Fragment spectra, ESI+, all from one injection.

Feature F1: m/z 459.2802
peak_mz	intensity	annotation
87.044	5	C4H7O2+
89.059	75	C4H9O2+ (*CCOCCO)
90.063	3
131.070	4	C6H11O3+
133.085	96	C6H13O3+ (*CCOCCOCCO)
134.089	6
175.096	4	C8H15O4+
177.112	58	C8H17O4+ (*CCOCCOCCOCCO)
178.115	5
221.138	18	C10H21O5+ (*CCOCCOCCOCCOCCO)
239.148	3	C10H23O6+ (*OCCOCCOCCOCCOCCO)
265.164	9	C12H25O6+ (*CCOCCOCCOCCOCCOCCO)
283.174	4	C12H27O7+ (*OCCOCCOCCOCCOCCOCCO)
309.191	5	C14H29O7+ (*CCOCCOCCOCCOCCOCCOCCO)
327.201	4	C14H31O8+ (*OCCOCCOCCOCCOCCOCCOCCO)
371.227	6	C16H35O9+ (*OCCOCCOCCOCCOCCOCCOCCOCCO)
415.253	8	C18H39O10+ (loss of C2H4O)
459.280	100	C20H43O11+ precursor
Which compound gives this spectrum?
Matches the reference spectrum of decaethylene glycol. Formula C20H42O11, ion [M+H]+, structure OCCOCCOCCOCCOCCOCCOCCOCCOCCOCCO. (Organic oxygen compounds > Organooxygen compounds). Retention time: 2.5 min.

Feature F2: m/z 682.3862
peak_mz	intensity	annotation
87.044	3	C4H7O2+
89.059	29	C4H9O2+
133.086	45	C6H13O3+
134.090	4
177.112	19	C8H17O4+
178.113	3
265.161	2
337.104	11	C20H17O5+
338.108	3
365.137	21	C22H21O5+
366.139	7
367.143	2
459.284	3
503.306	63	C22H47O12+
504.308	16
525.287	28
682.386	100	C28H60NO17+ precursor
Identity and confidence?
Likely formula C28H56O17 ([M+NH4]+, ion C28H60NO17+). Class: Organooxygen compounds. Confidence 0.92. Retention time: 2.5 min.
Chance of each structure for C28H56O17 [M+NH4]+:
OCCOCCOCCOCCOCCOCCOCCOCCOCCOCCOCCOC1OC(CO)C(O)C(O)C1O (in silico) (22%)
not listed (78%)

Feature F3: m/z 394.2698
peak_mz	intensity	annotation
98.060	14	C5H8NO+
121.101	36	C9H13+
122.104	4
124.075	20	C7H10NO+
150.091	31	C9H12NO+
206.154	54	C13H20NO+
207.157	9
209.128	9	C11H17N2O2+
235.144	11	C13H19N2O2+
291.207	21	C17H27N2O2+
292.209	3
376.259	100	C21H34N3O3+ (loss of H2O)
377.263	20
394.269	38	C21H36N3O4+ precursor
Which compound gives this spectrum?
Tentative composition C21H36N3O4+. Confidence 0.80. Retention time: 2.6 min.

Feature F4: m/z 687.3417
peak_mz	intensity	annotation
133.084	1
149.067	1
416.252	1
504.310	1
505.311	1
525.286	12	C22H46NaO12+
526.291	4
527.286	1
683.389	1
684.338	1
684.397	2
685.234	1
687.341	100	C28H56NaO17+ precursor
Best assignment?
Likely formula C28H56O17 ([M+Na]+, ion C28H56NaO17+). Class: Organooxygen compounds. Another ion of the same compound would help confirm this. Confidence 0.90. Retention time: 2.5 min.

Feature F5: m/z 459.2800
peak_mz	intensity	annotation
87.044	5	C4H7O2+
89.059	76	C4H9O2+ (*CCOCCO)
90.063	4
131.069	5	C6H11O3+
133.085	96	C6H13O3+ (*CCOCCOCCO)
134.089	7
175.096	3	C8H15O4+
177.111	61	C8H17O4+ (*CCOCCOCCOCCO)
178.115	5
221.138	19	C10H21O5+ (*CCOCCOCCOCCOCCO)
239.148	3	C10H23O6+ (*OCCOCCOCCOCCOCCO)
265.164	9	C12H25O6+ (*CCOCCOCCOCCOCCOCCO)
283.174	4	C12H27O7+ (*OCCOCCOCCOCCOCCOCCO)
309.190	5	C14H29O7+ (*CCOCCOCCOCCOCCOCCOCCO)
327.201	4	C14H31O8+ (*OCCOCCOCCOCCOCCOCCOCCO)
371.227	7	C16H35O9+ (*OCCOCCOCCOCCOCCOCCOCCOCCO)
415.254	8	C18H39O10+ (loss of C2H4O)
459.280	100	C20H43O11+ precursor
Best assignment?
Level 2: decaethylene glycol | C20H42O11 | [M+H]+ | OCCOCCOCCOCCOCCOCCOCCOCCOCCOCCO. Belongs to Organooxygen compounds. Retention time: 2.5 min.

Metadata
Organism: Homo sapiens
Acquired on: maXis
Preparation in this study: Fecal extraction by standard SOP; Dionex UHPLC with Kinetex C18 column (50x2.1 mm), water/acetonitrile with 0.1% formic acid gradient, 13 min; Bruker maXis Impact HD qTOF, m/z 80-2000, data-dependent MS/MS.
Material: feces
Dataset: Danone fermentation study
Keywords: fecal, fermentation, fermented foods
